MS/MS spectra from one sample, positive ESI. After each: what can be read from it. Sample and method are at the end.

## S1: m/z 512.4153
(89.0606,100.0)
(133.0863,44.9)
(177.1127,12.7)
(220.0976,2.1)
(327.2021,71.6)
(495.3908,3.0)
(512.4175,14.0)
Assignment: Fragments: 327.2021 C14H31O8+, 177.1127 C8H17O4+, 133.0863 C6H13O3+, 89.0606 C4H9O2+. Likely formula C26H54O8 ([M+NH4]+, ion C26H58NO8+). Class: Organooxygen compounds. Eluted at 5.3 min.
Possible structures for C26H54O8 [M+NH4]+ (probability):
- Dodecylheptaglycol, CCCCCCCCCCCCOCCOCCOCCOCCOCCOCCOCCO, p=0.30
- CCCCCCCCCCC(C)OCCOCCOCCOCCOCCOCCOCCO (in silico), p=0.05
- not listed, p=0.65

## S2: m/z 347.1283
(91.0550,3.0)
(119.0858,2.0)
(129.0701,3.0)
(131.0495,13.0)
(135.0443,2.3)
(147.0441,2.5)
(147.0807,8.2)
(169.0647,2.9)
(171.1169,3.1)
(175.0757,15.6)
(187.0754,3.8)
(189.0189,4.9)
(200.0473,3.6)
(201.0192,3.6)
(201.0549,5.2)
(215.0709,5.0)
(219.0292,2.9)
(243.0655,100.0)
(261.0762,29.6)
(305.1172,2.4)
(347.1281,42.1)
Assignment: Peaks explained: 243.0655 C14H11O4+, 175.0757 C11H11O2+, 147.0807 C10H11O+, 131.0495 C9H7O+. Likely formula C22H18O4 ([M+H]+, ion C22H19O4+). Eluted at 5.4 min.

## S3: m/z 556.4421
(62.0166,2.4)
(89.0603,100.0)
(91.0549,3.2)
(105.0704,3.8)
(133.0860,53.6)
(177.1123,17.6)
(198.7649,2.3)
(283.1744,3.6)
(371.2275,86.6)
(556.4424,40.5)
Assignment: Fragments: 371.2275 C16H35O9+, 177.1123 C8H17O4+, 133.0860 C6H13O3+, 89.0603 C4H9O2+. Likely formula C28H58O9 ([M+NH4]+, ion C28H62NO9+). Class: Organooxygen compounds. Eluted at 5.4 min.
Possible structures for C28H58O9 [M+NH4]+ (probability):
- Octaethylene glycol monododecyl ether, CCCCCCCCCCCCOCCOCCOCCOCCOCCOCCOCCOCCO, p=0.54
- not listed, p=0.46

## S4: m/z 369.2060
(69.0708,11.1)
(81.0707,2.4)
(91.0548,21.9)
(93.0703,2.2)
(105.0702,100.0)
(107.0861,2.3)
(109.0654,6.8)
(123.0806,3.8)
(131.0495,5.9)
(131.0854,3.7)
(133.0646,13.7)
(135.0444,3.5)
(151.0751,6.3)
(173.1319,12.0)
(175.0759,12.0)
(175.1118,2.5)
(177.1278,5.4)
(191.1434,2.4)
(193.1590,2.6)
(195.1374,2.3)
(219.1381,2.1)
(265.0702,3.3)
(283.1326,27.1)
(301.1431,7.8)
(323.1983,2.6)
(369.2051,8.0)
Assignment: Fragment formulas: 105.0702 C8H9+, 91.0548 C7H7+. Composition C23H29O4+; not identified further. Eluted at 5.4 min.

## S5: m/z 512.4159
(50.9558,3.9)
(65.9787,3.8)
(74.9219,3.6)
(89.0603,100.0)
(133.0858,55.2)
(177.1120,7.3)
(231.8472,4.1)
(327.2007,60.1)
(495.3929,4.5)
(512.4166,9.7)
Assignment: Assigned ions: 177.1120 C8H17O4+, 133.0858 C6H13O3+, 89.0603 C4H9O2+. Likely formula C26H54O8 ([M+NH4]+, ion C26H58NO8+). Class: Organooxygen compounds. Eluted at 5.4 min.
Possible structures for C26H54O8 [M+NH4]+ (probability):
- Dodecylheptaglycol, CCCCCCCCCCCCOCCOCCOCCOCCOCCOCCOCCO, p=0.30
- CCCCCCCCCCC(C)OCCOCCOCCOCCOCCOCCOCCO (in silico), p=0.05
- not listed, p=0.65

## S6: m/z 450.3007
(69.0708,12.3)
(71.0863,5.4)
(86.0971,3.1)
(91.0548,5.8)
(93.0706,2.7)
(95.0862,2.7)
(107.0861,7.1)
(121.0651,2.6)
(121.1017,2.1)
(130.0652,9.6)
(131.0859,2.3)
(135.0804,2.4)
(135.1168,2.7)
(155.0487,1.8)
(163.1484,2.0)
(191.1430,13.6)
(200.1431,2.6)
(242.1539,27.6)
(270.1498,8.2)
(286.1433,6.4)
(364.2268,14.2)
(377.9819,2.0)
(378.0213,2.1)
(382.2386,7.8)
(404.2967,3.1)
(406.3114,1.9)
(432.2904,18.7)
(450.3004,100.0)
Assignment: Main product ions: 432.2904 C29H38NO2+, 270.1498 C17H20NO2+, 242.1539 C16H20NO+, 191.1430 C13H19O+, 130.0652 C9H8N+, 69.0708 C5H9+. Composition C29H40NO3+; not identified further. Eluted at 5.5 min.

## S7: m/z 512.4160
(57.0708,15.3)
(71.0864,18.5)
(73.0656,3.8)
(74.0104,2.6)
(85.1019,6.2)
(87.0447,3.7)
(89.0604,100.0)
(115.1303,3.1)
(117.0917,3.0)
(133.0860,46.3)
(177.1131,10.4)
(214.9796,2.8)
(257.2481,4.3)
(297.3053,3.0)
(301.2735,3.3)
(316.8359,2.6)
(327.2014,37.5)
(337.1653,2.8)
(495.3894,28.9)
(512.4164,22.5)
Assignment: Fragment formulas: 495.3894 C26H55O8+, 327.2014 C14H31O8+, 133.0860 C6H13O3+, 89.0604 C4H9O2+, 71.0864 C5H11+, 57.0708 C4H9+. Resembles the [M+NH4]+ spectrum of Polidocanol (CCCCCCCCCCCCOCCOCCOCCOCCOCCOCCOCCOCCOCCO, m/z 600.4681); the precursor differs by -C4H8O2. That gives C26H54O8 ([M+NH4]+). The link is tentative. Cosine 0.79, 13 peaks. Eluted at 5.5 min.

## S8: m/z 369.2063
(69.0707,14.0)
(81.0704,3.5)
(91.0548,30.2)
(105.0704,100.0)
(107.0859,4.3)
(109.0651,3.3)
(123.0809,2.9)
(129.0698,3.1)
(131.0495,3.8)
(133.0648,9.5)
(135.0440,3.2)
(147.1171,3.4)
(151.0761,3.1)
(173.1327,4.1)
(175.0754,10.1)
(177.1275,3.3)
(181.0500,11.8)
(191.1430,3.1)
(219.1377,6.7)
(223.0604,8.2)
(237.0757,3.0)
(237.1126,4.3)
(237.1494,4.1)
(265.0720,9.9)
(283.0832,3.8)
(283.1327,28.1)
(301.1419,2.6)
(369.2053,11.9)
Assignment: Peaks explained: 181.0500 C9H9O4+, 175.0754 C11H11O2+, 133.0648 C9H9O+, 105.0704 C8H9+, 91.0548 C7H7+, 69.0707 C5H9+. Composition C23H29O4+; not identified further. Eluted at 5.5 min.

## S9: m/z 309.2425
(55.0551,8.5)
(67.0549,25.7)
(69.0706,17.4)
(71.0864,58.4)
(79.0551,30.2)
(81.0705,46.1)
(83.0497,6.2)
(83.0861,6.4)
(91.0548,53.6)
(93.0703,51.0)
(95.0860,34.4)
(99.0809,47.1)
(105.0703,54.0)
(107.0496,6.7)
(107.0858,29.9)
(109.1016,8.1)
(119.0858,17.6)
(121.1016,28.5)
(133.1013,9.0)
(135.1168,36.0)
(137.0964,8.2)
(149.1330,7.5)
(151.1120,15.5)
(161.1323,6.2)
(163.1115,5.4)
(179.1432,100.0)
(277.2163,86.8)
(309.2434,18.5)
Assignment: Composition C19H33O3+; not identified further. Eluted at 5.6 min.

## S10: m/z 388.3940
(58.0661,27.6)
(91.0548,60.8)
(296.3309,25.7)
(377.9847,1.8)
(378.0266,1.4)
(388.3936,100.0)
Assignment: Unknown. Eluted at 5.6 min.

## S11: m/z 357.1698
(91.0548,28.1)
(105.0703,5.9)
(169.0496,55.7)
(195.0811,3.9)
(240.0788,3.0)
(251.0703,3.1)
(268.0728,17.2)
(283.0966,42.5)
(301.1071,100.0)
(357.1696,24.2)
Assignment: Fragment formulas: 301.1071 C17H17O5+, 283.0966 C17H15O4+, 169.0496 C8H9O4+, 91.0548 C7H7+. Composition C21H25O5+; not identified further. Class: Linear 1,3-diarylpropanoids. Eluted at 5.6 min.

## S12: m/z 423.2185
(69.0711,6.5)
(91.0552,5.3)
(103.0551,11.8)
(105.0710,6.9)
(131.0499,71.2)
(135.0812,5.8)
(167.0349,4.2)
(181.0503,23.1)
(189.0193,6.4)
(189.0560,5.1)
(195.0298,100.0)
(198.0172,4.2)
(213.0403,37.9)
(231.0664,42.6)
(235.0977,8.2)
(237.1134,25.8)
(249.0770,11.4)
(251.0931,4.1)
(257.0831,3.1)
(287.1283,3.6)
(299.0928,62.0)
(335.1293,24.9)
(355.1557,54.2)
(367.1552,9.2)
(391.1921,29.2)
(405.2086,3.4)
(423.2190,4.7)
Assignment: Peaks explained: 355.1557 C21H23O5+, 299.0928 C17H15O5+, 195.0298 C9H7O5+, 131.0499 C9H7O+. Likely formula C26H30O5 ([M+H]+, ion C26H31O5+). Eluted at 5.7 min.

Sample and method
Sample origin: Secamone ligustrifolia
Instrument: Q Exactive
Sample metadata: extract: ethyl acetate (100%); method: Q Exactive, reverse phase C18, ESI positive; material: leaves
Project: sdiv ecometabolomics toydataset
